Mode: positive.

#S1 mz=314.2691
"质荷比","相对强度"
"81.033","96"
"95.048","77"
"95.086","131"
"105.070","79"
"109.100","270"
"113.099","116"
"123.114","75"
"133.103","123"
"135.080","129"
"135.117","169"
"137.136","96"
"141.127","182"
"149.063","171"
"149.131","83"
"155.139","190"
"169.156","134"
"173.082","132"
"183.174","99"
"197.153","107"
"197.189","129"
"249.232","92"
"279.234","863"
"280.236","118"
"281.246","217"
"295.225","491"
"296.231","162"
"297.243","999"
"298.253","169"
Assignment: The ion is C18H36NO3+. (p = 0.98). tR 8.1 min.
Peak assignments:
  297.243 C18H33O3+ (NH3 lost)
  279.234 C18H31O2+ (H2O + NH3 lost)
  197.153 C12H21O2+ (C6H15NO lost)
  183.174 C12H23O+ (C6H13NO2 lost)
  141.127 C9H17O+ (C9H19NO2 lost)
  135.117 C10H15+ (C8H21NO3 lost)
  135.080 C9H11O+ (C9H25NO2 lost)
  105.070 C8H9+
  95.086 C7H11+
  95.048 C6H7O+
  81.033 C5H5O+

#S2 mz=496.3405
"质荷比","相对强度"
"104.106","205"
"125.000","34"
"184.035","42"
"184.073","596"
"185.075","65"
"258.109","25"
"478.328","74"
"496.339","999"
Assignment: lysophosphatidylcholine; LPC 16:0; C24H50NO7P; [M+H]+. tR 8.2 min.
Peak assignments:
  496.339 precursor
  478.328 C24H49NO6P+ (H2O lost)
  258.109 C8H21NO6P+
  184.073 C5H15NO4P+
  125.000 C2H6O4P+
  104.106 C5H14NO+

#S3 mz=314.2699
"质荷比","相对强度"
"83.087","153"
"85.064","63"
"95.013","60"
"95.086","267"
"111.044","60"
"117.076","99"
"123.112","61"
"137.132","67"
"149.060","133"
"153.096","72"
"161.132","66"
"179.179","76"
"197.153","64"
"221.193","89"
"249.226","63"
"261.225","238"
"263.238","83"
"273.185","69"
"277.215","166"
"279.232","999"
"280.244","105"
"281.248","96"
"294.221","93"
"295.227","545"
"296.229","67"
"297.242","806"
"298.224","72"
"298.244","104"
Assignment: The ion is C18H36NO3+. (p = 0.99). tR 8.3 min.
Peak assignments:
  297.242 C18H33O3+ (NH3 lost)
  279.232 C18H31O2+ (H2O + NH3 lost)
  197.153 C12H21O2+ (C6H15NO lost)
  179.179 C13H23+ (C5H13NO3 lost)
  161.132 C12H17+ (C6H19NO3 lost)
  137.132 C10H17+ (C8H19NO3 lost)
  111.044 C6H7O2+
  95.086 C7H11+
  95.013 C5H3O2+
  85.064 C5H9O+

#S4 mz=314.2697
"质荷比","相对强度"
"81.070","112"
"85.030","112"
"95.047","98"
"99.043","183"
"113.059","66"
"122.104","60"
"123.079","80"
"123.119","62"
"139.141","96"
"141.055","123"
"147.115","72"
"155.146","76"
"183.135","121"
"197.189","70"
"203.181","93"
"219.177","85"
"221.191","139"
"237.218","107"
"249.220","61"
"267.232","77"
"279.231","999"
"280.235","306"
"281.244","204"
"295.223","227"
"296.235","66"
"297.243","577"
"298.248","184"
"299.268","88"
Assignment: The ion is C18H36NO3+. (p = 0.98). tR 8.3 min.
Peak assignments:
  297.243 C18H33O3+ (NH3 lost)
  279.231 C18H31O2+ (H2O + NH3 lost)
  267.232 C17H31O2+ (CH5NO lost)
  249.220 C17H29O+ (CH7NO2 lost)
  221.191 C15H25O+ (C3H11NO2 lost)
  203.181 C15H23+ (C3H13NO3 lost)
  197.189 C13H25O+ (C5H11NO2 lost)
  141.055 C7H9O3+ (C11H27N lost)
  113.059 C6H9O2+
  99.043 C5H7O2+
  81.070 C6H9+

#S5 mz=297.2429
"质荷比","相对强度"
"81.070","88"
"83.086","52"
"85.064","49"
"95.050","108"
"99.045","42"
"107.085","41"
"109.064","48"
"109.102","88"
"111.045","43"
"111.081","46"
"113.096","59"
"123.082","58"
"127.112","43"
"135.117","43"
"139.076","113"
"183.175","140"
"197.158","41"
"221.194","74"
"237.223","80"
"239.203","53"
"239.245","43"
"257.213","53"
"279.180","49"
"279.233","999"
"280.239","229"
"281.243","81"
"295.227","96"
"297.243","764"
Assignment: The ion is C18H33O3+. (p = 0.99). tR 8.3 min.
Peak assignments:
  297.243 precursor
  279.233 C18H31O2+ (H2O lost)
  257.213 C15H29O3+ (C3H4 lost)
  237.223 C16H29O+ (C2H4O2 lost)
  183.175 C12H23O+ (C6H10O2 lost)
  139.076 C8H11O2+ (C10H22O lost)
  135.117 C10H15+ (C8H18O3 lost)
  127.112 C8H15O+ (C10H18O2 lost)
  123.082 C8H11O+ (C10H22O2 lost)
  113.096 C7H13O+ (C11H20O2 lost)
  111.081 C7H11O+ (C11H22O2 lost)
  111.045 C6H7O2+ (C12H26O lost)
  109.102 C8H13+ (C10H20O3 lost)
  109.064 C7H9O+ (C11H24O2 lost)
  107.085 C8H11+ (C10H22O3 lost)
  99.045 C5H7O2+ (C13H26O lost)
  95.050 C6H7O+
  85.064 C5H9O+
  83.086 C6H11+
  81.070 C6H9+

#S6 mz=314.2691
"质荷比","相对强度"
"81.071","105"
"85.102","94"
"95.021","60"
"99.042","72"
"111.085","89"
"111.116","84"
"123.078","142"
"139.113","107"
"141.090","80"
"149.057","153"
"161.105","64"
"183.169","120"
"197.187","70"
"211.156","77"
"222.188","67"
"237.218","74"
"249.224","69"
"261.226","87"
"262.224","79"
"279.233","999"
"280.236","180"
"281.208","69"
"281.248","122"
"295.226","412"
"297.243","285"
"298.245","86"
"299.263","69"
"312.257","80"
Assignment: The ion is C18H36NO3+. (p = 0.98). tR 8.3 min.
Candidates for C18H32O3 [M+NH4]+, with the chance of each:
  0.30 3-oxo-2-pentyl-cyclopentaneoctanoic acid, CCCCCC1C(=O)CCC1CCCCCCCC(=O)O
  0.06 6-(2-hexyl-6-oxocyclohexyl)hexanoic acid, CCCCCCC1CCCC(=O)C1CCCCCC(=O)O
  0.06 Rhizobialide, CCCCCCC(=O)CCCCCCCC1CCC(=O)O1
  0.58 something else
Peak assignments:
  297.243 C18H33O3+ (NH3 lost)
  279.233 C18H31O2+ (H2O + NH3 lost)
  249.224 C17H29O+ (CH7NO2 lost)
  139.113 C9H15O+ (C9H21NO2 lost)
  111.116 C8H15+
  85.102 C6H13+
  81.071 C6H9+

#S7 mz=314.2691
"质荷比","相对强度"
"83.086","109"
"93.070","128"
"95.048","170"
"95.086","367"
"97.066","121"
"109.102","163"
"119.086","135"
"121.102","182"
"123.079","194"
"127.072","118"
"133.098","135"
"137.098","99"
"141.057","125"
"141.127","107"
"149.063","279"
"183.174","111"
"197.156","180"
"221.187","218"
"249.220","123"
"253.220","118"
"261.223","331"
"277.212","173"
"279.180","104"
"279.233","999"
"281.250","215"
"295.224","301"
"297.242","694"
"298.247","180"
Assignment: The ion is C18H36NO3+. (p = 0.99). tR 8.4 min.
Peak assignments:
  297.242 C18H33O3+ (NH3 lost)
  279.233 C18H31O2+ (H2O + NH3 lost)
  261.223 C18H29O+ (2 H2O + NH3 lost)
  249.220 C17H29O+ (CH7NO2 lost)
  183.174 C12H23O+ (C6H13NO2 lost)
  141.127 C9H17O+ (C9H19NO2 lost)
  123.079 C8H11O+ (C10H25NO2 lost)
  121.102 C9H13+ (C9H23NO3 lost)
  119.086 C9H11+ (C9H25NO3 lost)
  109.102 C8H13+
  95.086 C7H11+
  95.048 C6H7O+
  93.070 C7H9+
  83.086 C6H11+

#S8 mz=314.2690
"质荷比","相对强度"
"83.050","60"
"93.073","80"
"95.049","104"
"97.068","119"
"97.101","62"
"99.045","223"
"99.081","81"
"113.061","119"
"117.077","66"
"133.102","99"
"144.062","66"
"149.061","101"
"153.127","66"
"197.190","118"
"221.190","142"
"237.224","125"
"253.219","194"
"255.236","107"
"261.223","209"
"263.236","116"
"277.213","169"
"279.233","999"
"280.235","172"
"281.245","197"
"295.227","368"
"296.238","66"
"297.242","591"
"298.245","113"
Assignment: The ion is C18H36NO3+. (p = 0.98). tR 8.4 min.
Candidates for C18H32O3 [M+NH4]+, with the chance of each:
  0.19 3-oxo-2-pentyl-cyclopentaneoctanoic acid, CCCCCC1C(=O)CCC1CCCCCCCC(=O)O
  0.04 Rhizobialide, CCCCCCC(=O)CCCCCCCC1CCC(=O)O1
  0.77 something else
Peak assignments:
  297.242 C18H33O3+ (NH3 lost)
  279.233 C18H31O2+ (H2O + NH3 lost)
  261.223 C18H29O+ (2 H2O + NH3 lost)
  221.190 C15H25O+ (C3H11NO2 lost)
  197.190 C13H25O+ (C5H11NO2 lost)
  153.127 C10H17O+ (C8H19NO2 lost)
  133.102 C10H13+ (C8H23NO3 lost)
  113.061 C6H9O2+
  99.081 C6H11O+
  99.045 C5H7O2+
  97.101 C7H13+
  95.049 C6H7O+
  83.050 C5H7O+

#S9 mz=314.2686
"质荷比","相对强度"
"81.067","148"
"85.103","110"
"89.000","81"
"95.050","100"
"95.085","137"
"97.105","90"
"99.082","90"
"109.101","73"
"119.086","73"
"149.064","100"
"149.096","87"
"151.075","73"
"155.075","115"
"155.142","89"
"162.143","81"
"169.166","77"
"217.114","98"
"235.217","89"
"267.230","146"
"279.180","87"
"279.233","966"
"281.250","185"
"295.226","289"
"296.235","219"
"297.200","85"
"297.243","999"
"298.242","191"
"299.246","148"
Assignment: The ion is C18H36NO3+. (p = 0.98). tR 8.5 min.
Peak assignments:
  297.243 C18H33O3+ (NH3 lost)
  279.233 C18H31O2+ (H2O + NH3 lost)
  267.230 C17H31O2+ (CH5NO lost)
  151.075 C9H11O2+ (C9H25NO lost)
  149.096 C10H13O+ (C8H23NO2 lost)
  119.086 C9H11+ (C9H25NO3 lost)
  109.101 C8H13+
  99.082 C6H11O+
  95.085 C7H11+
  95.050 C6H7O+
  85.103 C6H13+

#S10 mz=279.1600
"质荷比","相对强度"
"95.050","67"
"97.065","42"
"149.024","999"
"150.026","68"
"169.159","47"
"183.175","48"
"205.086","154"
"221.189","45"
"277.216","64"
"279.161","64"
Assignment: C16H23O4+; most likely C16H22O4 as [M+H]+. No structure assigned. Class: Benzene and substituted derivatives. (p = 0.96). tR 8.7 min.
Candidates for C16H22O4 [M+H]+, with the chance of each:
  0.24 Dibutyl phthalate, CCCCOC(=O)c1ccccc1C(=O)OCCCC
  0.10 Butyl isobutyl phthalate, CCCCOC(=O)c1ccccc1C(=O)OCC(C)C
  0.05 Diisobutyl phthalate, CC(C)COC(=O)c1ccccc1C(=O)OCC(C)C
  0.03 Octyl hydrogen phthalate, CCCCCCCCOC(=O)c1ccccc1C(=O)O
  0.58 something else
Peak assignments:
  279.161 precursor
  205.086 C12H13O3+ (C4H10O lost)
  149.024 C8H5O3+ (C8H18O lost)
  97.065 C6H9O+ (C10H14O3 lost)
  95.050 C6H7O+ (C10H16O3 lost)

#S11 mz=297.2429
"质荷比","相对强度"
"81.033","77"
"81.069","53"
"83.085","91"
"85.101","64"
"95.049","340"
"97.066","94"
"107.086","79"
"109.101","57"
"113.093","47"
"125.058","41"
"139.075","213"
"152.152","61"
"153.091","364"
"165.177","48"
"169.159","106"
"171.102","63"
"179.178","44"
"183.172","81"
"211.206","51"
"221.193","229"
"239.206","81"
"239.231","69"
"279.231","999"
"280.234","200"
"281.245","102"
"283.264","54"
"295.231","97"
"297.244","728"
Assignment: The ion is C18H33O3+. (p = 1.00). tR 8.9 min.
Peak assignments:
  297.244 precursor
  279.231 C18H31O2+ (H2O lost)
  211.206 C14H27O+ (C4H6O2 lost)
  171.102 C9H15O3+ (C9H18 lost)
  169.159 C11H21O+ (C7H12O2 lost)
  153.091 C9H13O2+ (C9H20O lost)
  139.075 C8H11O2+ (C10H22O lost)
  109.101 C8H13+ (C10H20O3 lost)
  107.086 C8H11+ (C10H22O3 lost)
  97.066 C6H9O+
  95.049 C6H7O+
  85.101 C6H13+
  83.085 C6H11+
  81.069 C6H9+
  81.033 C5H5O+

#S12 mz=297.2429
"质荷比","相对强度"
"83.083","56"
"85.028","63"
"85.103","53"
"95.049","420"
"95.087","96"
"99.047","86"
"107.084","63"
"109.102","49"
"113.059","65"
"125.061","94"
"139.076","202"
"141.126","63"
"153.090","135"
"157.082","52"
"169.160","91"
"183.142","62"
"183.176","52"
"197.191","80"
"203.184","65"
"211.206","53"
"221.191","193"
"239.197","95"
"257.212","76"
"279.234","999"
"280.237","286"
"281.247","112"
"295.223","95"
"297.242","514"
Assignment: The ion is C18H33O3+. (p = 1.00). tR 8.9 min.
Peak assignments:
  297.242 precursor
  279.234 C18H31O2+ (H2O lost)
  257.212 C15H29O3+ (C3H4 lost)
  221.191 C15H25O+ (C3H8O2 lost)
  211.206 C14H27O+ (C4H6O2 lost)
  197.191 C13H25O+ (C5H8O2 lost)
  183.176 C12H23O+ (C6H10O2 lost)
  169.160 C11H21O+ (C7H12O2 lost)
  153.090 C9H13O2+ (C9H20O lost)
  141.126 C9H17O+ (C9H16O2 lost)
  139.076 C8H11O2+ (C10H22O lost)
  125.061 C7H9O2+ (C11H24O lost)
  113.059 C6H9O2+ (C12H24O lost)
  109.102 C8H13+ (C10H20O3 lost)
  95.049 C6H7O+
  85.028 C4H5O2+

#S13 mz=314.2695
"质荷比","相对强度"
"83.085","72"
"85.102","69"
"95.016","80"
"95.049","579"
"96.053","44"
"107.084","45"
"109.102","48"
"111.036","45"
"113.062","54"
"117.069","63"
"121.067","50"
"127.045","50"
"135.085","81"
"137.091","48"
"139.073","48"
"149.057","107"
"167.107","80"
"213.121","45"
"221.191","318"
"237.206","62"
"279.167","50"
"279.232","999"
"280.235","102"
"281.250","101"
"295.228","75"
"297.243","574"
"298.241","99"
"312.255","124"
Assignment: The ion is C18H36NO3+. (p = 0.99). tR 9.0 min.
Peak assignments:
  297.243 C18H33O3+ (NH3 lost)
  279.232 C18H31O2+ (H2O + NH3 lost)
  221.191 C15H25O+ (C3H11NO2 lost)
  167.107 C10H15O2+ (C8H21NO lost)
  117.069 C9H9+ (C9H27NO3 lost)
  109.102 C8H13+
  95.049 C6H7O+
  85.102 C6H13+
  83.085 C6H11+

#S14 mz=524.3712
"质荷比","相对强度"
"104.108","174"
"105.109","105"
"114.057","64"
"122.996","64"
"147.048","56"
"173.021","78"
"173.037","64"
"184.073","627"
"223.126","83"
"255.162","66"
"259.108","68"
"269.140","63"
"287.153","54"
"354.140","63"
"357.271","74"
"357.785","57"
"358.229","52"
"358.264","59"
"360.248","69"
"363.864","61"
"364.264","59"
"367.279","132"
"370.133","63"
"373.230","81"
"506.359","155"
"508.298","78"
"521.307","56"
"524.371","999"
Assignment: Lipid: LPC 18:0 (C26H54NO7P, [M+H]+). tR 9.1 min.
Peak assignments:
  524.371 precursor
  506.359 C26H53NO6P+ (H2O lost)
  364.264 C18H39NO4P+ (C8H16O3 lost)
  255.162 C17H21NO+•
  184.073 C5H15NO4P+
  173.037 C7H10O3P+
  173.021 C3H10O6P+
  104.108 C5H14NO+

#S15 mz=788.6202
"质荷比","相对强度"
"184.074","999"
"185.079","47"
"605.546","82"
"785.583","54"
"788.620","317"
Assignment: Lipid: PC 36:1 (C44H86NO8P, [M+H]+). tR 9.8 min.
Peak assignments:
  788.620 precursor
  184.074 C5H15NO4P+

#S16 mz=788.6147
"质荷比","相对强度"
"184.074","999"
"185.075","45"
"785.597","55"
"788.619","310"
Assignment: phosphatidylcholine; PC 36:1; C44H86NO8P; [M+H]+. tR 9.9 min.
Peak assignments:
  788.619 precursor
  184.074 C5H15NO4P+

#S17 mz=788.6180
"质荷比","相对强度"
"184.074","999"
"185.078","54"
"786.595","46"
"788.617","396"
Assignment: PC 36:1, C44H86NO8P, [M+H]+; phosphatidylcholine by its class-specific fragments. tR 10.0 min.
Peak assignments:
  788.617 precursor
  184.074 C5H15NO4P+

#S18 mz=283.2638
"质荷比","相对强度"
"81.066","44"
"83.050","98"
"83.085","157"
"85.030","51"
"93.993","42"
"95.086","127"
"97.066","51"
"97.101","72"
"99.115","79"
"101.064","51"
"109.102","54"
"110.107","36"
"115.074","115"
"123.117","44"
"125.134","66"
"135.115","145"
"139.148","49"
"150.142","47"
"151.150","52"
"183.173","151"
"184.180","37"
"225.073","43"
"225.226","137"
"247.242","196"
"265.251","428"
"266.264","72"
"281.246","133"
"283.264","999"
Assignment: C18H35O2+; most likely C18H34O2 as [M+H]+. No structure assigned. (p = 0.92). tR 10.0 min.
Peak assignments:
  283.264 precursor
  265.251 C18H33O+ (H2O lost)
  247.242 C18H31+ (2 H2O lost)
  183.173 C12H23O+ (C6H12O lost)
  139.148 C10H19+ (C8H16O2 lost)
  123.117 C9H15+ (C9H20O2 lost)
  109.102 C8H13+ (C10H22O2 lost)
  97.101 C7H13+ (C11H22O2 lost)
  97.066 C6H9O+ (C12H26O lost)
  95.086 C7H11+ (C11H24O2 lost)
  85.030 C4H5O2+ (C14H30 lost)
  83.085 C6H11+
  83.050 C5H7O+

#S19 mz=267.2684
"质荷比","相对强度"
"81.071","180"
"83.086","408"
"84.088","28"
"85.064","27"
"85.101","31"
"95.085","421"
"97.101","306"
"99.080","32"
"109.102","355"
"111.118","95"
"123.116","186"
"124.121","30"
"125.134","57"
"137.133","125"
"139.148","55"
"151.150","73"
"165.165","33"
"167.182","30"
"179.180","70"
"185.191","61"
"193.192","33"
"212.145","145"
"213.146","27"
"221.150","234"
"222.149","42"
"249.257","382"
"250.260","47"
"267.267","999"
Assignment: The ion is C18H35O+. (p = 1.00). tR 10.2 min.
Peak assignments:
  267.267 precursor
  249.257 C18H33+ (H2O lost)
  185.191 C12H25O+ (C6H10 lost)
  179.180 C13H23+ (C5H12O lost)
  165.165 C12H21+ (C6H14O lost)
  151.150 C11H19+ (C7H16O lost)
  139.148 C10H19+ (C8H16O lost)
  137.133 C10H17+ (C8H18O lost)
  125.134 C9H17+ (C9H18O lost)
  111.118 C8H15+ (C10H20O lost)
  109.102 C8H13+ (C10H22O lost)
  99.080 C6H11O+ (C12H24 lost)
  97.101 C7H13+ (C11H22O lost)
  95.085 C7H11+ (C11H24O lost)
  85.101 C6H13+ (C12H22O lost)
  85.064 C5H9O+ (C13H26 lost)
  83.086 C6H11+ (C12H24O lost)
  81.071 C6H9+ (C12H26O lost)

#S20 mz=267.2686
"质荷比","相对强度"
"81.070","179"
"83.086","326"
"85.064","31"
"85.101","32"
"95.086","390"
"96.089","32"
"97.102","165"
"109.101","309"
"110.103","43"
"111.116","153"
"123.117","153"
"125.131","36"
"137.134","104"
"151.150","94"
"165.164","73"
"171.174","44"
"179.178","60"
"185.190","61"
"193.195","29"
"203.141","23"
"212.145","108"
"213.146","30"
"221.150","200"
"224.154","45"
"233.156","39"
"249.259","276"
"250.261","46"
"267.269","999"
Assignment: The ion is C18H35O+. (p = 1.00). tR 10.2 min.
Peak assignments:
  267.269 precursor
  249.259 C18H33+ (H2O lost)
  193.195 C14H25+ (C4H10O lost)
  185.190 C12H25O+ (C6H10 lost)
  179.178 C13H23+ (C5H12O lost)
  171.174 C11H23O+ (C7H12 lost)
  165.164 C12H21+ (C6H14O lost)
  137.134 C10H17+ (C8H18O lost)
  123.117 C9H15+ (C9H20O lost)
  111.116 C8H15+ (C10H20O lost)
  109.101 C8H13+ (C10H22O lost)
  97.102 C7H13+ (C11H22O lost)
  95.086 C7H11+ (C11H24O lost)
  85.101 C6H13+ (C12H22O lost)
  85.064 C5H9O+ (C13H26 lost)
  83.086 C6H11+ (C12H24O lost)
  81.070 C6H9+ (C12H26O lost)

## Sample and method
Mass spectrometer: maXis
Study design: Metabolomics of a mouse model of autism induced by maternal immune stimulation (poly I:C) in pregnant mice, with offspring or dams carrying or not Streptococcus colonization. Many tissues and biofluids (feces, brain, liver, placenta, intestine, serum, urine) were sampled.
Run type: blank
Dataset: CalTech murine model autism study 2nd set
